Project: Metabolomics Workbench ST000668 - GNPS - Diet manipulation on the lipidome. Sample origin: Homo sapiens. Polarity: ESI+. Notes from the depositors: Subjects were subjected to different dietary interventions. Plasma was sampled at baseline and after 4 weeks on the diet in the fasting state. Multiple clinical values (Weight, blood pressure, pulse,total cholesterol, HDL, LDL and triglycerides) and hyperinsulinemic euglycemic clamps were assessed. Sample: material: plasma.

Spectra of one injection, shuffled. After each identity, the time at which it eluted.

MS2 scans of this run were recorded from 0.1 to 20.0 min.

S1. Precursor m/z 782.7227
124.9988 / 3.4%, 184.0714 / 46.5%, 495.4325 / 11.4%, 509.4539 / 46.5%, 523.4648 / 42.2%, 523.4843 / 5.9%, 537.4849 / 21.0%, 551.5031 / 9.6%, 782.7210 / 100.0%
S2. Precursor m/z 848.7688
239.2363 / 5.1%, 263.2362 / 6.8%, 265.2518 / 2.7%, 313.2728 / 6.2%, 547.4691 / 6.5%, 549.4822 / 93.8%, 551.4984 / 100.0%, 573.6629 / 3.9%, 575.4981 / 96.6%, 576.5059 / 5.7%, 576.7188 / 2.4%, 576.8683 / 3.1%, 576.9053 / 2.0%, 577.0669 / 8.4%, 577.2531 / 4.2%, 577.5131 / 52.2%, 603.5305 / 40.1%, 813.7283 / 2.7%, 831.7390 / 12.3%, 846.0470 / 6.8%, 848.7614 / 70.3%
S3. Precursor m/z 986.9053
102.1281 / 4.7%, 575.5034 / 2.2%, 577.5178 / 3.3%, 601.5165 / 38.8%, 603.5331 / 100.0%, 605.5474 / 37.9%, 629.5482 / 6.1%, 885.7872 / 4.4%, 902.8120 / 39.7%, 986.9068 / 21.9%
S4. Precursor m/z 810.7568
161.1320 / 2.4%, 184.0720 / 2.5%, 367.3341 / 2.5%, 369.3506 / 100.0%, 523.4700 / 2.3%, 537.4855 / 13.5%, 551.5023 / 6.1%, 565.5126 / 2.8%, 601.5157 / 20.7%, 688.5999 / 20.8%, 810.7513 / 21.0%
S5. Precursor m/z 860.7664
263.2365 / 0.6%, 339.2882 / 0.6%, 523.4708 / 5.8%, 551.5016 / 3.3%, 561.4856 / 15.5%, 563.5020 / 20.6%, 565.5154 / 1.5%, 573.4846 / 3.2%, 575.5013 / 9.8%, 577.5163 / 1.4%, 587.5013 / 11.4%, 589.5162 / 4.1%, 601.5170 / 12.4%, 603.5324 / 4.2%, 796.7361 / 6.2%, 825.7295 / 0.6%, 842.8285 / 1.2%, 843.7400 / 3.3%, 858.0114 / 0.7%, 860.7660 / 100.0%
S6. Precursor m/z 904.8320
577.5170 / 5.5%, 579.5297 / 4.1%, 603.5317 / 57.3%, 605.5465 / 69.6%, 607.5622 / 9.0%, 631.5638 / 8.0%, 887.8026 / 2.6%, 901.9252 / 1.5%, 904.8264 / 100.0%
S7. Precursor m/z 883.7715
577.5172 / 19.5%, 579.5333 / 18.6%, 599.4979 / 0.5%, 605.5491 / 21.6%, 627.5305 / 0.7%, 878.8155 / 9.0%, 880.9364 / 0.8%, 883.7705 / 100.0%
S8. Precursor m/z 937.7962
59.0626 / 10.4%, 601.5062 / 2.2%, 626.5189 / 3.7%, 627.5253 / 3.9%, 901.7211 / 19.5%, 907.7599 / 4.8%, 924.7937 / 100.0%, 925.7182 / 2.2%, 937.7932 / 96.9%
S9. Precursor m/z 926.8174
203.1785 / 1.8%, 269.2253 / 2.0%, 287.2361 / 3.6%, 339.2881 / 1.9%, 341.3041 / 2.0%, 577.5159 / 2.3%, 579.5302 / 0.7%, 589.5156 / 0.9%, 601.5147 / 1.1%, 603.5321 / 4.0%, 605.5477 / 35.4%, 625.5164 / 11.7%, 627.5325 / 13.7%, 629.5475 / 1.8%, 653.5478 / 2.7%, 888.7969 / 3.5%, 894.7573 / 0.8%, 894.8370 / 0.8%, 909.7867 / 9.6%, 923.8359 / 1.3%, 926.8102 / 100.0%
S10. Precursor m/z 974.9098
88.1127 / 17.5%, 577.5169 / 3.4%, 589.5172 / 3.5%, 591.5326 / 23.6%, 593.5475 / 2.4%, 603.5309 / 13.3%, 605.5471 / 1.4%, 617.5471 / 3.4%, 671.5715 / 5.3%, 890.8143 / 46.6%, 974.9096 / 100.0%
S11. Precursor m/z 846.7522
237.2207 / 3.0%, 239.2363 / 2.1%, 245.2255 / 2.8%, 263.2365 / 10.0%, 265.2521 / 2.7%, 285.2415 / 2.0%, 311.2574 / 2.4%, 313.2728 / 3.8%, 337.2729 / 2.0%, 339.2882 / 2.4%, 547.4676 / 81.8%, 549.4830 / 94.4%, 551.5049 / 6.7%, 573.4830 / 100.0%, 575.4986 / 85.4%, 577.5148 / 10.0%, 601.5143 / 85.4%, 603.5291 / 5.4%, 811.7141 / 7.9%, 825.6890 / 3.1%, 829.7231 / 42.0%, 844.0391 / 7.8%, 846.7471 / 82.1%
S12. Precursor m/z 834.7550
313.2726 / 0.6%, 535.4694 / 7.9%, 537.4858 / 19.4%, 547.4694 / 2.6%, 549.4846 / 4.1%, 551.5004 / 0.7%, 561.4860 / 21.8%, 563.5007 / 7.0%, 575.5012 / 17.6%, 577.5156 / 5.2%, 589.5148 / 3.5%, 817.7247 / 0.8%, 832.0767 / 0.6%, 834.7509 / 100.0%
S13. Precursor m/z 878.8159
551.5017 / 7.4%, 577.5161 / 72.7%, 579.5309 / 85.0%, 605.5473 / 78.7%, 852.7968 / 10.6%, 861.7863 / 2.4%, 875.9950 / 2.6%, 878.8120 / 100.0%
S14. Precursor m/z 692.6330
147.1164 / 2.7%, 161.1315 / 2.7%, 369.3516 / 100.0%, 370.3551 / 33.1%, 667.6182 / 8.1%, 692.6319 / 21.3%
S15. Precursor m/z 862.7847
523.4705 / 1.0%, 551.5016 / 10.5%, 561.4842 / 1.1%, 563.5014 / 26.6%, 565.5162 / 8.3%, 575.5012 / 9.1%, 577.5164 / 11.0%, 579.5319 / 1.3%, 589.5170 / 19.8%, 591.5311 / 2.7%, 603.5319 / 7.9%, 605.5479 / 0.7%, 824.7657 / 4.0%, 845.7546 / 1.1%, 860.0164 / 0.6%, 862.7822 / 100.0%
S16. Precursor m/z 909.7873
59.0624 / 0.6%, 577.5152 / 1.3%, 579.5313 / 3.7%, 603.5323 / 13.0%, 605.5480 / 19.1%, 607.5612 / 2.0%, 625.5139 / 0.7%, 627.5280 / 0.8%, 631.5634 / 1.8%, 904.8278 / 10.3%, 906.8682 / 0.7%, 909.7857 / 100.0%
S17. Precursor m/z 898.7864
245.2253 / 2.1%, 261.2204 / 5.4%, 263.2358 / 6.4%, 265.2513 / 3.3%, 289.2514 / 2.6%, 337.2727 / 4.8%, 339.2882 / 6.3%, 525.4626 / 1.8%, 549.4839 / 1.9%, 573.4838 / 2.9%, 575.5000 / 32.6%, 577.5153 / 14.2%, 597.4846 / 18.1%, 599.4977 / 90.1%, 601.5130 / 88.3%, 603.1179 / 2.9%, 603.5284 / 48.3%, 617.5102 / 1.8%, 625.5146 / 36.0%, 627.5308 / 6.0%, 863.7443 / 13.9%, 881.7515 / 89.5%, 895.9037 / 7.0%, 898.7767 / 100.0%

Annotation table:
S1 (782.7227): triacylglycerol; TG 45:0; C48H92O6; [M+NH4]+. Observed at 10.2 min.
Assigned peaks: 782.7210: precursor | 551.5031: C35H67O4+ | 537.4849: C34H65O4+ | 509.4539: C32H61O4+
S2 (848.7688): Lipid: TG 50:2 (C53H98O6, [M+NH4]+). Observed at 10.4 min.
Assigned peaks: 848.7614: precursor | 831.7390: C53H99O6+ loss of NH3 | 603.5305: C39H71O4+ | 547.4691: C35H63O4+ | 313.2728: C19H37O3+ | 263.2362: C18H31O+ | 239.2363: C16H31O+
S3 (986.9053): Composition C63H120NO6+; not identified further. Observed at 10.7 min.
Assigned peaks: 986.9068: precursor | 902.8120: C57H108NO6+ loss of C6H12 | 885.7872: C57H105O6+ | 629.5482: C41H73O4+ | 605.5474: C39H73O4+ | 603.5331: C39H71O4+ | 601.5165: C39H69O4+
S4 (810.7568): Ion formula probably C50H100NO6+. Observed at 10.5 min.
Assigned peaks: 810.7513: precursor | 551.5023: C35H67O4+ | 537.4855: C34H65O4+ | 369.3506: C27H45+
S5 (860.7664): Composition C54H102NO6+; not identified further. Observed at 10.4 min.
Assigned peaks: 860.7660: precursor | 843.7400: C54H99O6+ loss of NH3 | 796.7361: C49H98NO6+ loss of C5H4 | 603.5324: C39H71O4+ | 601.5170: C39H69O4+ | 589.5162: C38H69O4+ | 587.5013: C38H67O4+ | 577.5163: C37H69O4+ | 575.5013: C37H67O4+ | 573.4846: C37H65O4+ | 565.5154: C36H69O4+ | 563.5020: C36H67O4+ | 561.4856: C36H65O4+ | 551.5016: C35H67O4+ | 523.4708: C33H63O4+
S6 (904.8320): Level 3: TG 54:2 | C57H106O6 | [M+NH4]+. Only the total of carbons and double bonds is known. Observed at 10.9 min.
Assigned peaks: 904.8264: precursor | 631.5638: C41H75O4+ | 607.5622: C39H75O4+ | 605.5465: C39H73O4+ | 603.5317: C39H71O4+ | 579.5297: C37H71O4+ | 577.5170: C37H69O4+
S7 (883.7715): Ion formula probably C55H104NaO6+. Observed at 10.9 min.
S8 (937.7962): Composition C59H105N2O6+; not identified further. Another ion of the same compound would help confirm this. Observed at 10.1 min.
Assigned peaks: 937.7932: precursor | 924.7937: C58H104N2O6+•
S9 (926.8174): Lipid: TG 56:5 (C59H104O6, [M+NH4]+). Observed at 10.6 min.
Assigned peaks: 926.8102: precursor | 909.7867: C59H105O6+ loss of NH3 | 888.7969: C56H106NO6+ loss of C3H2 | 653.5478: C43H73O4+ | 629.5475: C41H73O4+ | 627.5325: C41H71O4+ | 625.5164: C41H69O4+ | 605.5477: C39H73O4+ | 603.5321: C39H71O4+ | 577.5159: C37H69O4+ | 341.3041: C21H41O3+ | 339.2881: C21H39O3+ | 287.2361: C20H31O+ | 269.2253: C20H29+ | 203.1785: C15H23+
S10 (974.9098): Composition C62H120NO6+; not identified further. Observed at 10.8 min.
Assigned peaks: 974.9096: precursor | 890.8143: C56H108NO6+ loss of C6H12 | 617.5471: C40H73O4+ | 603.5309: C39H71O4+ | 593.5475: C38H73O4+ | 591.5326: C38H71O4+ | 589.5172: C38H69O4+ | 577.5169: C37H69O4+
S11 (846.7522): Level 3: TG 50:3 | C53H96O6 | [M+NH4]+. Observed at 10.2 min.
Assigned peaks: 846.7471: precursor | 829.7231: C53H97O6+ loss of NH3 | 811.7141: C53H95O5+ loss of H2O + NH3 | 601.5143: C39H69O4+ | 577.5148: C37H69O4+ | 575.4986: C37H67O4+ | 573.4830: C37H65O4+ | 551.5049: C35H67O4+ | 549.4830: C35H65O4+ | 547.4676: C35H63O4+ | 263.2365: C18H31O+
S12 (834.7550): triacylglycerol; TG 49:2; C52H96O6; [M+NH4]+. Observed at 10.3 min.
Assigned peaks: 834.7509: precursor | 589.5148: C38H69O4+ | 577.5156: C37H69O4+ | 575.5012: C37H67O4+ | 563.5007: C36H67O4+ | 561.4860: C36H65O4+ | 549.4846: C35H65O4+ | 547.4694: C35H63O4+ | 537.4858: C34H65O4+ | 535.4694: C34H63O4+
S13 (878.8159): Lipid: TG 52:1 (C55H104O6, [M+NH4]+). Observed at 10.9 min.
Assigned peaks: 878.8120: precursor | 852.7968: C53H106NO6+ loss of C2H2 | 605.5473: C39H73O4+ | 579.5309: C37H71O4+ | 577.5161: C37H69O4+ | 551.5017: C35H67O4+
S14 (692.6330): Lipid: CE 20:3 (C47H78O2, [M+NH4]+). Observed at 10.9 min.
Assigned peaks: 692.6319: precursor | 369.3516: C27H45+
S15 (862.7847): triacylglycerol; TG 51:2; C54H100O6; [M+NH4]+. Sum composition; the individual chains are not resolved. Observed at 10.6 min.
Assigned peaks: 862.7822: precursor | 845.7546: C54H101O6+ loss of NH3 | 824.7657: C51H102NO6+ loss of C3H2 | 603.5319: C39H71O4+ | 591.5311: C38H71O4+ | 589.5170: C38H69O4+ | 579.5319: C37H71O4+ | 577.5164: C37H69O4+ | 575.5012: C37H67O4+ | 565.5162: C36H69O4+ | 563.5014: C36H67O4+ | 561.4842: C36H65O4+ | 551.5016: C35H67O4+
S16 (909.7873): Ion formula probably C57H106NaO6+. Observed at 10.9 min.
Assigned peaks: 909.7857: precursor | 627.5280: C39H72NaO4+
S17 (898.7864): Lipid: TG 54:5 (C57H100O6, [M+NH4]+). Observed at 10.3 min.
Assigned peaks: 898.7767: precursor | 881.7515: C57H101O6+ loss of NH3 | 863.7443: C57H99O5+ loss of H2O + NH3 | 627.5308: C41H71O4+ | 625.5146: C41H69O4+ | 597.4846: C39H65O4+ | 577.5153: C37H69O4+ | 575.5000: C37H67O4+ | 339.2882: C21H39O3+ | 337.2727: C21H37O3+ | 263.2358: C18H31O+ | 261.2204: C18H29O+
